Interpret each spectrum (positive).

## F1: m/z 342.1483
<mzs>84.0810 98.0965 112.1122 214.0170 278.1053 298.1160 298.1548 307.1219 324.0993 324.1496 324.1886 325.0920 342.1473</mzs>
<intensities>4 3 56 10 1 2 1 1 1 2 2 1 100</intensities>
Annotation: Sulpiride, CCN1CCCC1CNC(=O)c1cc(S(N)(=O)=O)ccc1OC; C15H23N3O4S, [M+H]+. No standard was run. (p = 0.93). tR 2.6 min.
Fragment ions: 84.0810 C5H10N+; 98.0965 C6H12N+; 112.1122 C7H14N+; 214.0170 C8H8NO4S+; 342.1473 precursor
Candidates for C15H23N3O4S [M+H]+, with the chance of each: Sulpiride, CCN1CCCC1CNC(=O)c1cc(S(N)(=O)=O)ccc1OC 93%; something else 7%

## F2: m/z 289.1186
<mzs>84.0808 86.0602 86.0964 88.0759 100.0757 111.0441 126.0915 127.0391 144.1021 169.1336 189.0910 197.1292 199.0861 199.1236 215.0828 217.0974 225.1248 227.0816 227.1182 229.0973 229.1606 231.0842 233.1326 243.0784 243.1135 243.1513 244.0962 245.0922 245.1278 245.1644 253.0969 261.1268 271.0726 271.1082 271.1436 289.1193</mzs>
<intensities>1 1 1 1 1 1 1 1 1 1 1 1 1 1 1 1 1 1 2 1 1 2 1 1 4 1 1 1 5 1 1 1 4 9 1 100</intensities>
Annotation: Ion formula C15H17N2O4+; adduct and structure open. (p = 0.98). tR 2.6 min.
Fragment ions: 84.0808 C5H10N+; 86.0602 C4H8NO+; 86.0964 C5H12N+; 88.0759 C4H10NO+; 100.0757 C5H10NO+; 111.0441 C6H7O2+; 126.0915 C7H12NO+; 127.0391 C6H7O3+; 189.0910 C12H13O2+; 199.0861 C12H11N2O+ (C3H6O3 lost); 199.1236 C13H15N2+ (C2H2O4 lost); 217.0974 C12H13N2O2+ (C3H4O2 lost); 227.0816 C13H11N2O2+ (C2H6O2 lost); 227.1182 C14H15N2O+ (CH2O3 lost); 229.0973 C13H13N2O2+ (C2H4O2 lost); 243.1135 C14H15N2O2+ (CH2O2 lost); 244.0962 C14H14NO3+ (CH3NO lost); 245.0922 C13H13N2O3+ (C2H4O lost); 245.1278 C14H17N2O2+ (CO2 lost); 253.0969 C15H13N2O2+ (2 H2O lost); 271.1082 C15H15N2O3+ (H2O lost); 289.1193 precursor

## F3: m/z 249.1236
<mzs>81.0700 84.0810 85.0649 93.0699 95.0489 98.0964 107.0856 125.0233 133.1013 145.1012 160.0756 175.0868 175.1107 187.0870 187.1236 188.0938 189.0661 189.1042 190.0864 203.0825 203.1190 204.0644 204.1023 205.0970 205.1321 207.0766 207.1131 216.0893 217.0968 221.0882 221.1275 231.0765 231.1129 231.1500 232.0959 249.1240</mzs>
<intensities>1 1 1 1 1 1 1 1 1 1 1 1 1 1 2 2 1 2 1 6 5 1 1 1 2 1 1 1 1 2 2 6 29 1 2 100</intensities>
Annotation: Ion formula C13H17N2O3+; adduct and structure open. (p = 1.00). tR 2.7 min.
Fragment ions: 187.0870 C11H11N2O+ (C2H6O2 lost); 187.1236 C12H15N2+ (CH2O3 lost); 205.0970 C11H13N2O2+ (C2H4O lost); 207.1131 C11H15N2O2+ (C2H2O lost); 217.0968 C12H13N2O2+ (CH4O lost); 221.1275 C12H17N2O2+ (CO lost); 231.1129 C13H15N2O2+ (H2O lost); 232.0959 C13H14NO3+ (NH3 lost); 249.1240 precursor

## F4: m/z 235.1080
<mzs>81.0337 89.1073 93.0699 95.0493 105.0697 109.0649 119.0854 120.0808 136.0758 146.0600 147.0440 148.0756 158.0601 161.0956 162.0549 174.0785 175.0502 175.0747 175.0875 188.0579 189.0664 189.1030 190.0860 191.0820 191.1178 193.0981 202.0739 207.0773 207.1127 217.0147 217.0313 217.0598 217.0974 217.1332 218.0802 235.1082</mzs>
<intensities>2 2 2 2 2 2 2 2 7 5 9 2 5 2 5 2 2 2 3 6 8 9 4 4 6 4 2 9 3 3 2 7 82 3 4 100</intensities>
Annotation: Likely formula C12H14N2O3 ([M+H]+, ion C12H15N2O3+). (p = 0.80). tR 2.7 min.
Fragment ions: 136.0758 C8H10NO+ (C4H5NO2 lost); 146.0600 C9H8NO+ (C3H7NO2 lost); 147.0440 C9H7O2+ (C3H8N2O lost); 158.0601 C10H8NO+ (C2H7NO2 lost); 162.0549 C9H8NO2+ (C3H7NO lost); 189.0664 C10H9N2O2+ (C2H6O lost); 189.1030 C11H13N2O+ (CH2O2 lost); 190.0860 C11H12NO2+ (CH3NO lost); 191.0820 C10H11N2O2+ (C2H4O lost); 191.1178 C11H15N2O+ (CO2 lost); 193.0981 C10H13N2O2+ (C2H2O lost); 207.0773 C10H11N2O3+ (C2H4 lost); 217.0974 C12H13N2O2+ (H2O lost); 218.0802 C12H12NO3+ (NH3 lost); 235.1082 precursor

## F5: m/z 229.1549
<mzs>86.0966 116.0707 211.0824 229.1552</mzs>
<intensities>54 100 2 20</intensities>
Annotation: Likely formula C11H20N2O3 ([M+H]+, ion C11H21N2O3+). Class: Carboxylic acids and derivatives. (p = 0.99). tR 2.7 min.
Fragment ions: 86.0966 C5H12N+; 116.0707 C5H10NO2+; 229.1552 precursor
Candidates for C11H20N2O3 [M+H]+, with the chance of each: Leucylproline, CC(C)CC(N)C(=O)N1CCCC1C(=O)O 13%; H-Ile-Pro-OH, CCC(C)C(N)C(=O)N1CCCC1C(=O)O 11%; something else 76%

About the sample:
Source given for the study: intertidal stromatolite eubacteria ensemble
Mass spectrometer: Q Exactive
Study design: Dissolved organic matter in water from an intertidal stromatolite barrage pool was profiled at ten flagged sites over two days. The data pair with extracts of stromatolite substrate cores from the same site. Site S9 is marine water.
Site: S6
Extract: methanol (100%)
Method: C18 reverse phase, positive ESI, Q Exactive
Setting: stromatolite barrage pool
Material: pool water (dissolved organic matter)
Data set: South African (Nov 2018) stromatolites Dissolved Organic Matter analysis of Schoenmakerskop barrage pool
